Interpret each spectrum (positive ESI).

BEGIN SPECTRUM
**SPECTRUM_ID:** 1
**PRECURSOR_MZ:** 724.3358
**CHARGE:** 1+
[60.0449,37][C2H6NO+] [116.0707,61][C5H10NO2+] [126.0550,89][C6H8NO2+] [138.0551,73][C7H8NO2+] [144.0655,67][C6H10NO3+]
[186.0761,56][C8H12NO4+] [227.1141,100][C9H15N4O3+] [244.1404,41][C9H18N5O3+] [262.1507,62][C9H20N5O4+] [359.2039,94]
END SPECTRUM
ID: C28H50N7O15+; most likely C28H49N7O15 as [M+H]+. No structure assigned. Observed at 20 s.

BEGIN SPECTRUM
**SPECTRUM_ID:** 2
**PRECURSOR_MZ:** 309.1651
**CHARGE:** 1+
[81.0337,14][C5H5O+] [84.0809,100][C5H10N+] [96.0444,11][C5H6NO+] [110.0601,15][C6H8NO+] [128.0706,88][C6H10NO2+]
[130.0863,55][C6H12NO2+ (*CCCCC(N)C(=O)O)] [225.1234,96][C11H17N2O3+ loss of CH8O4] [273.1442,40][C12H21N2O5+ loss of 2 H2O] [291.1547,25][C12H23N2O6+ loss of H2O] [309.1662,32][precursor]
END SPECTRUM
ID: Neutral formula C12H24N2O7 ([M+H]+); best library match fructosyl-lysine, SMILES NC(CCCCNCC(=O)C(O)C(O)C(O)CO)C(=O)O. Compound class: Organic acids and derivatives > Carboxylic acids and derivatives. Observed at 20 s.

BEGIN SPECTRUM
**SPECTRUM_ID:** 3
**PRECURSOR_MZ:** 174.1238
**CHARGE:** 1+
[57.0452,3][C2H5N2+] [60.0561,3] [70.0655,6][C4H8N+] [71.0607,12][C3H7N2+] [86.0602,6][C4H8NO+ loss of C3H8N2O]
[87.0442,17][C4H7O2+ loss of C3H9N3] [104.0706,8][C4H10NO2+ loss of C3H6N2] [114.0550,3] [116.0706,4][C5H10NO2+ loss of C2H6N2] [174.1238,100][precursor]
END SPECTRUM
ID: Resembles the [M+H]+ spectrum of Symmetric dimethylarginine (CN=C(NC)NCCCC(N)C(=O)O, m/z 203.1503); the precursor differs by -CH3N. That gives C7H15N3O2 ([M+H]+). The scaffold is a hypothesis. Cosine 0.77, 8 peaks. Observed at 21 s.

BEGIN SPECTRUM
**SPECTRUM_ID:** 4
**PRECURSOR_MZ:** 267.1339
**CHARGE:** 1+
[60.0449,5][C2H6NO+] [84.0809,38][C5H10N+] [85.0649,5][C5H9O+] [86.0965,4][C5H12N+] [96.0444,15][C5H6NO+]
[126.0913,14][C7H12NO+] [130.0863,28][C6H12NO2+] [154.0864,4][C8H12NO2+] [172.0968,6][C8H14NO3+ loss of C5H5NO] [267.1337,100][precursor]
END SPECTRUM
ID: C13H19N2O4+; most likely C13H18N2O4 as [M+H]+. No structure assigned. Class: Carboxylic acids and derivatives. Observed at 21 s.
Ranked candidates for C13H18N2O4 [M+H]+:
  CC(=O)NC(CCCCn1ccc(=O)cc1)C(=O)O (in silico), p=12%
  CC(=O)NC(CCCC[n+]1cccc(O)c1)C(=O)[O-] (in silico), p=3%
  other, p=85%

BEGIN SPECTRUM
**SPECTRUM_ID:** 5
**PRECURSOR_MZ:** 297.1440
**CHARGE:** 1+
[84.0809,49][C5H10N+] [108.0444,9][C6H6NO+] [122.0711,9] [126.0549,21][C6H8NO2+] [126.0913,21][C7H12NO+]
[130.0862,37][C6H12NO2+] [172.0968,11][C8H14NO3+] [237.1233,28][C12H17N2O3+ loss of C2H4O2] [279.1335,45][C14H19N2O4+ loss of H2O] [297.1439,100][precursor]
END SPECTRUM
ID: The ion is C14H21N2O5+. Class: Carboxylic acids and derivatives. Observed at 22 s.
Ranked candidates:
  CC(=O)NC(CCCC[n+]1ccc(CO)c(O)c1)C(=O)O as [M]+, p=10%
  CC(=O)NC(CCCC[n+]1cc(O)cc(CO)c1)C(=O)O as [M]+, p=8%
  CC(=O)NC(CCCC[n+]1cc([O-])ccc1CO)C(=O)O as [M]+, p=7%
  other, p=75%

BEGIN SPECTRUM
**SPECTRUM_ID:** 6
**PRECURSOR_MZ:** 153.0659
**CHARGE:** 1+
[92.0494,4][C6H6N+ loss of CH3NO2] [108.0444,2][C6H6NO+ loss of CH3NO] [110.0348,2] [110.0600,3][C6H8NO+ loss of HNCO] [122.0234,1][C6H4NO2+ loss of CH5N]
[126.0550,2][C6H8NO2+ loss of HCN] [136.0155,1] [136.0393,21][C7H6NO2+ loss of NH3] [137.0426,1] [153.0659,100][precursor]
END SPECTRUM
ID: [M+H]+ of C7H8N2O2: N1-Methyl-2-pyridone-5-carboxamide, Cn1cc(C(N)=O)ccc1=O. Class: Pyridines and derivatives. Observed at 22 s.
Ranked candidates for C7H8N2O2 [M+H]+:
  N1-Methyl-2-pyridone-5-carboxamide, Cn1cc(C(N)=O)ccc1=O, p=94%
  other, p=6%

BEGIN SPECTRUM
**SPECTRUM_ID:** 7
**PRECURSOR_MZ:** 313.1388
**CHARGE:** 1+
[84.0809,13][C5H10N+] [126.0550,34][C6H8NO2+] [128.0705,15][C6H10NO2+] [130.0863,5][C6H12NO2+] [190.0858,6][C11H12NO2+]
[249.1229,8][C13H17N2O3+ loss of CH2O2 + H2O] [253.1179,7][C12H17N2O4+ loss of C2H4O2] [295.1284,100][C14H19N2O5+ loss of H2O] [296.1316,7] [313.1386,12][precursor]
END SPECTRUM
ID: C14H21N2O6+; most likely C14H20N2O6 as [M+H]+. No structure assigned. Class: Carboxylic acids and derivatives. Observed at 23 s.

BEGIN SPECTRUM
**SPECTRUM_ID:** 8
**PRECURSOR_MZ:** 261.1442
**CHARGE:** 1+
[84.0445,7][C4H6NO+] [84.0809,9][C5H10N+] [85.0285,15][C4H5O2+] [86.0965,100][C5H12N+] [114.0662,7]
[130.0499,8][C5H8NO3+] [148.0604,22][C5H10NO4+] [152.0318,5] [167.0814,4] [261.1448,10][precursor]
END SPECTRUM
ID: [M+H]+ of C11H20N2O5. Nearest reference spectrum Leu-Glu, C(CC(=O)O)C(NC(=O)C(N)CC(C)C)C(=O)O; the fit is partial, so an isomer is as likely. Belongs to Organic acids and derivatives > Carboxylic acids and derivatives. Observed at 23 s.

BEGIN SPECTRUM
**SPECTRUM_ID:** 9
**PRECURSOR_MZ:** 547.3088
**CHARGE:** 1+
[84.0809,31][C5H10N+] [86.0965,27][C5H12N+] [101.0710,19][C4H9N2O+] [129.1022,40][C6H13N2O+] [130.0862,40][C6H12NO2+]
[147.1128,43][C6H15N2O2+] [187.1441,100][C9H19N2O2+] [215.1392,26][C10H19N2O3+] [333.1767,34][C13H25N4O6+] [547.3085,60][precursor]
END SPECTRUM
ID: C23H43N6O9+; most likely C23H42N6O9 as [M+H]+. No structure assigned. Class: Polypeptides. Observed at 24 s.

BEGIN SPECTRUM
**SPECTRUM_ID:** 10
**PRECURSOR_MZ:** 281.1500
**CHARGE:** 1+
[60.0448,5][C2H6NO+] [84.0809,38][C5H10N+] [86.0965,5][C5H12N+] [110.0601,20][C6H8NO+] [120.0808,12][C8H10N+]
[126.0914,12][C7H12NO+] [130.0863,24][C6H12NO2+] [150.0775,21] [172.0968,5][C8H14NO3+] [281.1493,100][precursor]
END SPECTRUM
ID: The ion is C14H21N2O4+. Class: Carboxylic acids and derivatives. Observed at 24 s.

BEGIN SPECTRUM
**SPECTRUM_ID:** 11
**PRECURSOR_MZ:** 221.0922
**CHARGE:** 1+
[130.0651,27][C9H8N+ loss of C2H5NO3] [132.0443,10][C8H6NO+ loss of C3H7NO2] [145.0495,15] [157.0761,17][C10H9N2+ loss of CH2O2 + H2O] [158.0601,45][C10H8NO+ loss of CH5NO2]
[175.0866,100][C10H11N2O+ loss of CH2O2] [176.0378,10] [203.0813,12][C11H11N2O2+ loss of H2O] [204.0655,8][C11H10NO3+ loss of NH3] [221.0921,25][precursor]
END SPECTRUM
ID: C11H13N2O3+; most likely C11H12N2O3 as [M+H]+. No structure assigned. Observed at 24 s.
Ranked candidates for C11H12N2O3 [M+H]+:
  Oxindolylalanine, NC(CC1C(=O)Nc2ccccc21)C(=O)O, p=37%
  O=C(O)C1CC2c3ccccc3NOC2N1, p=4%
  2-(3-amino-2-oxo-3,4-dihydro-1H-quinolin-4-yl)acetic acid, NC1C(=O)Nc2ccccc2C1CC(=O)O, p=4%
  O=C(O)C1CC2(O)c3ccccc3NC2N1, p=3%
  other, p=52%

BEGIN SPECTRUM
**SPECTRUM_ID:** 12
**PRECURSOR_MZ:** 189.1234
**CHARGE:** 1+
[69.0702,22][C5H9+] [76.0395,26][C2H6NO2+] [84.0809,40][C5H10N+] [86.0965,100][C5H12N+] [100.0757,22][C5H10NO+ loss of C3H7NO2]
[110.0601,22][C6H8NO+ loss of C2H9NO2] [129.1021,23][C6H13N2O+ loss of C2H4O2] [130.0499,21][C5H8NO3+ loss of C3H9N] [144.1021,24][C7H14NO2+ loss of CH3NO] [172.0970,18][C8H14NO3+ loss of NH3]
END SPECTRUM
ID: C8H17N2O3+; most likely C8H16N2O3 as [M+H]+. No structure assigned. Class: Carboxylic acids and derivatives. Observed at 26 s.
Ranked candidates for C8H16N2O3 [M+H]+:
  N-alpha-acetyllysine, CC(=O)NC(CCCCN)C(=O)O, p=15%
  other, p=85%

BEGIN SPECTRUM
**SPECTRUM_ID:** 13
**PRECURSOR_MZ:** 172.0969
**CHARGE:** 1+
[60.0448,82][C2H6NO+] [69.0702,97][C5H9+] [74.0239,74][C2H4NO2+ loss of C6H10O] [76.0395,92][C2H6NO2+ loss of C6H8O] [84.0809,43][C5H10N+ loss of C3H4O3]
[113.0596,34][C6H9O2+ loss of C2H5NO] [126.0913,52][C7H12NO+ loss of CH2O2] [130.0862,84][C6H12NO2+ loss of C2H2O] [154.0862,21][C8H12NO2+ loss of H2O] [172.0967,100][precursor]
END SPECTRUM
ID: The ion is C8H14NO3+. Class: Carboxylic acids and derivatives. Observed at 26 s.

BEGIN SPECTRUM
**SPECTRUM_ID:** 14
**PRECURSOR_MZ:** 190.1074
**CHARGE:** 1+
[69.0702,91][C5H9+] [76.0395,100][C2H6NO2+] [84.0809,46][C5H10N+] [86.0965,47][C5H12N+] [102.0913,28][C5H12NO+ loss of C3H4O3]
[105.9630,34] [110.0601,30][C6H8NO+ loss of C2H8O3] [144.1021,48][C7H14NO2+ loss of CH2O2] [144.1383,60] [172.0969,47][C8H14NO3+ loss of H2O]
END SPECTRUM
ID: The ion is C8H16NO4+. Class: Carboxylic acids and derivatives. Observed at 27 s.

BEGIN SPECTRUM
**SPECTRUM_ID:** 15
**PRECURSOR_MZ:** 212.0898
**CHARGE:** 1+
[70.0654,26][C4H8N+] [84.0809,21][C5H10N+] [101.0597,14][C5H9O2+] [112.0393,23][C5H6NO2+] [126.0550,15][C6H8NO2+ loss of C2H7NaO2]
[126.0913,36][C7H12NO+ loss of CH3NaO3] [133.0318,18] [137.0575,17][C6H10NaO2+ loss of C2H5NO2] [194.0792,39][C8H13NNaO3+ loss of H2O] [212.0903,100][precursor]
END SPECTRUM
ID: C8H15NNaO4+; most likely C8H15NO4 as [M+Na]+. No structure assigned. Class: Carboxylic acids and derivatives. This ion alone may not settle the call. Observed at 27 s.

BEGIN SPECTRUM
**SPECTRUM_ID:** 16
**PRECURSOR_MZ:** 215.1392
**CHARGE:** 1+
[70.0655,18][C4H8N+] [72.0811,52][C4H10N+] [113.0597,7] [116.0706,100][C5H10NO2+ loss of C5H9NO] [123.0441,7]
[140.0165,7] [169.0431,11] [170.0812,12][C8H12NO3+ loss of C2H7N] [198.1124,9] [215.1395,9][precursor]
END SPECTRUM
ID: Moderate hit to Valylproline, CC(C)C(N)C(=O)N1CCCC1C(=O)O; C10H18N2O3 as [M+H]+. The formula is firmer than the structure. Class: Carboxylic acids and derivatives. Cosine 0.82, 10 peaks. Observed at 28 s.

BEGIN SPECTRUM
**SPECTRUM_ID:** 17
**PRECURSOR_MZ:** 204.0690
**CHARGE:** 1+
[56.0500,8][C3H6N+] [58.9955,8][C2H3S+] [85.0285,21][C4H5O2+] [86.9900,14][C3H3OS+] [105.0005,25][C3H5O2S+ loss of C5H9NO]
[114.0372,57][C5H8NS+ loss of C3H6O3] [117.0368,13][C5H9OS+ loss of C3H5NO2] [140.0705,13][C7H10NO2+ loss of CH4OS] [160.0428,100][C6H10NO2S+ loss of C2H4O] [204.0688,12][precursor]
END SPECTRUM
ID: Best ion formula, uncertain: C8H14NO3S+. Observed at 29 s.

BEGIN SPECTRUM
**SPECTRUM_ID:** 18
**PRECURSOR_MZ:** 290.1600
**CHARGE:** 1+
[60.0813,24][C3H10N+] [84.0809,23][C5H10N+] [85.0285,100][C4H5O2+] [101.0598,15][C5H9O2+] [111.0441,53][C6H7O2+]
[127.0390,60][C6H7O3+] [129.0546,32][C6H9O3+] [213.0757,29][C10H13O5+ loss of C3H11NO] [231.0863,16][C10H15O6+ loss of C3H9N] [290.1591,95][precursor]
END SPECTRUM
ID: acylcarnitine; CAR 6:1;O2; C13H23NO6; [M+H]+. Observed at 29 s.

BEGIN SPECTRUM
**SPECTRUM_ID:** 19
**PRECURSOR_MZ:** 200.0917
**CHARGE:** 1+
[72.0811,76][C4H10N+] [84.0446,43][C4H6NO+] [112.0757,100][C6H10NO+ loss of C3H4O3] [138.0914,78][C8H12NO+ loss of CH2O3] [140.0706,77][C7H10NO2+ loss of C2H4O2]
[154.0863,57][C8H12NO2+ loss of CH2O2] [154.1226,49] [182.0814,69][C9H12NO3+ loss of H2O] [182.1172,56] [200.0914,98][precursor]
END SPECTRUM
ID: The ion is C9H14NO4+. Observed at 29 s.

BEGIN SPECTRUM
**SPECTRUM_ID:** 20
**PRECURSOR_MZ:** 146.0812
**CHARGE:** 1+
[64.9276,10] [71.0495,54][C4H7O+ loss of C2H5NO2] [76.0396,100][C2H6NO2+ loss of C4H6O] [84.0445,11][C4H6NO+ loss of C2H6O2] [84.0809,14][C5H10N+ loss of CH2O3]
[87.0443,6][C4H7O2+ loss of C2H5NO] [105.9538,5] [121.9662,10] [123.9644,50] [130.0500,8][C5H8NO3+ loss of CH4]
END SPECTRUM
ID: C6H12NO3+; most likely C6H11NO3 as [M+H]+. No structure assigned. Observed at 30 s.
Ranked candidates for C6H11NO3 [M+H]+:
  N-butyrylglycine, CCCC(=O)NCC(=O)O, p=8%
  N-Isobutyrylglycine, CC(C)C(=O)NCC(=O)O, p=4%
  other, p=88%

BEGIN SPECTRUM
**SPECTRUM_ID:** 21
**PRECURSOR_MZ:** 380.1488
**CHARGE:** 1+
[74.0603,32][C3H8NO+] [84.0445,14][C4H6NO+] [101.0710,18][C4H9N2O+] [102.0550,16][C4H8NO2+] [140.0706,43][C7H10NO2+]
[150.0585,21][C5H12NO2S+] [168.0657,26][C8H10NO3+] [185.0922,18][C8H13N2O3+] [203.1027,100][C8H15N2O4+] [231.0977,56][C9H15N2O5+]
END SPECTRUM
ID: C14H26N3O7S+; most likely C14H25N3O7S as [M+H]+. No structure assigned. Observed at 30 s.
Ranked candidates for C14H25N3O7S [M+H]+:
  Thr-Glu-Met, CSCCC(NC(=O)C(CCC(=O)O)NC(=O)C(N)C(C)O)C(=O)O, p=45%
  other, p=55%

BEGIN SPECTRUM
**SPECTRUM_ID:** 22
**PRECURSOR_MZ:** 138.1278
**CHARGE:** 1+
[56.9653,4] [68.9974,2] [93.0699,5][C7H9+ loss of C2H7N] [96.0807,2][C6H10N+ loss of C3H6] [110.0602,2]
[111.0441,1] [121.0648,5] [121.1012,31][C9H13+ loss of NH3] [122.1043,2] [138.1277,100][precursor]
END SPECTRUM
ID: The ion is C9H16N+. Observed at 30 s.

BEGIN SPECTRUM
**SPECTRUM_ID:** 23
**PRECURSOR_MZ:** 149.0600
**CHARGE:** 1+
[79.0544,38][C6H7+ loss of C3H2O2] [84.0445,10] [91.0542,4] [93.0699,16][C7H9+ loss of C2O2] [103.0542,100][C8H7+ loss of CH2O2]
[104.0576,5] [107.0491,52][C7H7O+ loss of C2H2O] [121.0648,10][C8H9O+ loss of CO] [131.0491,10][C9H7O+ loss of H2O] [149.0599,8][precursor]
END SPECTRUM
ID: C9H9O2+; most likely C9H8O2 as [M+H]+. No structure assigned. Observed at 30 s.

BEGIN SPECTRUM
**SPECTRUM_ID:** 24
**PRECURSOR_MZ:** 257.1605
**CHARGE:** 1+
[70.0654,11][C4H8N+] [84.0810,8][C5H10N+] [100.0757,10][C5H10NO+] [116.0707,12][C5H10NO2+] [142.0975,9][C6H12N3O+]
[160.1082,9][C6H14N3O2+ loss of C5H7NO] [197.1285,37][C10H17N2O2+ loss of CH4N2O] [198.1125,100][C10H16NO3+ loss of CH5N3] [199.1158,4] [257.1612,85][precursor]
END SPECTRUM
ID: C11H21N4O3+; most likely C11H20N4O3 as [M+H]+. No structure assigned. Class: Carboxylic acids and derivatives. Observed at 30 s.
Ranked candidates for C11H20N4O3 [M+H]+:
  N=C(N)NCCCCC(=O)N1CCCC1C(=O)O (in silico), p=20%
  other, p=80%

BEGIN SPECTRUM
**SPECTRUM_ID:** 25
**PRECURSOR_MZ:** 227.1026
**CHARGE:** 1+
[70.0655,34][C4H8N+ pyrrolinium (proline/pyrrolidine immonium)] [84.0445,55][C4H6NO+ (*C1CCC(=O)N1)] [84.0810,2][C5H10N+] [116.0706,100][C5H10NO2+] [126.0551,3][C6H8NO2+]
[181.0972,14][C9H13N2O2+ loss of CH2O2] [209.0922,9][C10H13N2O3+ loss of H2O] [227.1035,21][precursor]
END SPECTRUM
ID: [M+H]+, C10H14N2O4, O=C1CCC(C(=O)N2CCCC2C(=O)O)N1, PyroGlu-Pro [level 2]. Class: Organic acids and derivatives / Carboxylic acids and derivatives. Observed at 31 s.

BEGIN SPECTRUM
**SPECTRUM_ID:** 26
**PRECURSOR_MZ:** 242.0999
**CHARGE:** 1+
[84.0809,3] [110.0964,1] [112.0369,11][C3H7NNaO2+] [138.0913,6] [153.0522,9][C6H10NaO3+ loss of C3H7NO2]
[194.0794,1][C8H13NNaO3+ loss of CH4O2] [201.1232,2] [202.0385,1] [224.0896,11][C9H15NNaO4+ loss of H2O] [242.0999,100][precursor]
END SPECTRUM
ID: Level 3: C9H17NO5 | [M+Na]+ | pantothenic acid or isomer | CC(C)(CO)C(O)C(=O)NCCC(=O)O. (Organic oxygen compounds / Organooxygen compounds). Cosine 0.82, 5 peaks. Observed at 31 s.

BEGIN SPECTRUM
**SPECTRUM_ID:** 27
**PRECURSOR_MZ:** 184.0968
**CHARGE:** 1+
[67.0546,6][C5H7+] [86.0965,9][C5H12N+ loss of C4H2O3] [95.0491,18][C6H7O+ loss of C3H7NO2] [113.0596,7][C6H9O2+ loss of C3H5NO] [120.0808,5][C8H10N+ loss of CH2O2 + H2O]
[124.0757,100][C7H10NO+ loss of C2H4O2] [137.0710,6] [142.0863,14][C7H12NO2+ loss of C2H2O] [166.0863,19][C9H12NO2+ loss of H2O] [184.0967,83][precursor]
END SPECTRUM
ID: The ion is C9H14NO3+. This ion alone may not settle the call. Observed at 32 s.

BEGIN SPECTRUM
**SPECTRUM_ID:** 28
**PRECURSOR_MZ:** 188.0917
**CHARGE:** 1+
[67.0546,6][C5H7+] [71.0495,100][C4H7O+] [76.0396,27][C2H6NO2+] [86.0601,8][C4H8NO+] [87.0442,4][C4H7O2+]
[113.0597,19][C6H9O2+ loss of C2H5NO2] [131.0703,4][C6H11O3+ loss of C2H3NO] [142.0863,13][C7H12NO2+ loss of CH2O2] [170.0812,8][C8H12NO3+ loss of H2O] [188.0918,10][precursor]
END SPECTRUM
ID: The ion is C8H14NO4+. Class: Carboxylic acids and derivatives. Observed at 32 s.
Ranked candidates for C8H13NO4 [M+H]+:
  CCCC(=O)CC(=O)NCC(=O)O (in silico), p=8%
  2-[[2-(oxolan-2-yl)acetyl]amino]acetic acid, O=C(O)CNC(=O)CC1CCCO1, p=7%
  other, p=85%

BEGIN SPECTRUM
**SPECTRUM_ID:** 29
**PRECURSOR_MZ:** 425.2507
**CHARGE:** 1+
[72.0811,6][C4H10N+] [110.0713,97][C5H8N3+] [138.0662,13][C6H8N3O+] [164.1184,32][C9H14N3+] [192.1134,9][C10H14N3O+]
[209.1398,100][C10H17N4O+] [237.1347,74][C11H17N4O2+] [249.0735,9] [332.2081,16][C17H26N5O2+ loss of C2H7NO3] [425.2510,10][precursor]
END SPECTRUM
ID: C19H33N6O5+; most likely C19H32N6O5 as [M+H]+. No structure assigned. Class: Polypeptides. Observed at 33 s.
Ranked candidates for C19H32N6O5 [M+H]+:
  CC(C)CC(NC(=O)C(NC(=O)C(N)Cc1cnc[nH]1)C(C)C)C(=O)NCC(=O)O (in silico), p=14%
  CCC(C)C(NC(=O)C(NC(=O)C(N)Cc1cnc[nH]1)C(C)C)C(=O)NCC(=O)O (in silico), p=5%
  other, p=81%

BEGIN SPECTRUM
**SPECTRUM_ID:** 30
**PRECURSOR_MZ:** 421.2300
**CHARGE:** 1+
[74.0603,9][C3H8NO+] [86.0966,100][C5H12N+] [130.0865,22][C6H12NO2+] [157.0977,8][C7H13N2O2+] [175.1078,16][C7H15N2O3+]
[185.0924,27][C8H13N2O3+] [187.1444,8][C9H19N2O2+] [203.1029,14][C8H15N2O4+] [219.1340,31][C9H19N2O4+] [298.1761,14][C14H24N3O4+]
END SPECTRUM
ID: C17H33N4O8+; most likely C17H32N4O8 as [M+H]+. No structure assigned. Class: Polypeptides. Observed at 34 s.
Ranked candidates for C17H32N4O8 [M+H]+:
  CC(C)CC(NC(=O)C(NC(=O)C(N)C(C)O)C(C)O)C(=O)NC(CO)C(=O)O (in silico), p=9%
  CCC(C)C(NC(=O)C(NC(=O)C(N)C(C)O)C(C)O)C(=O)NC(CO)C(=O)O (in silico), p=4%
  other, p=87%

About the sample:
Source: Mus musculus
Instrument: Q Exactive
Material: serum
Method: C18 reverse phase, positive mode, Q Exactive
Strain: C57BL/6N
Treatment: sleep deprivation
Extract: methanol-water (4:1)
Study: ONR Primary - plasma
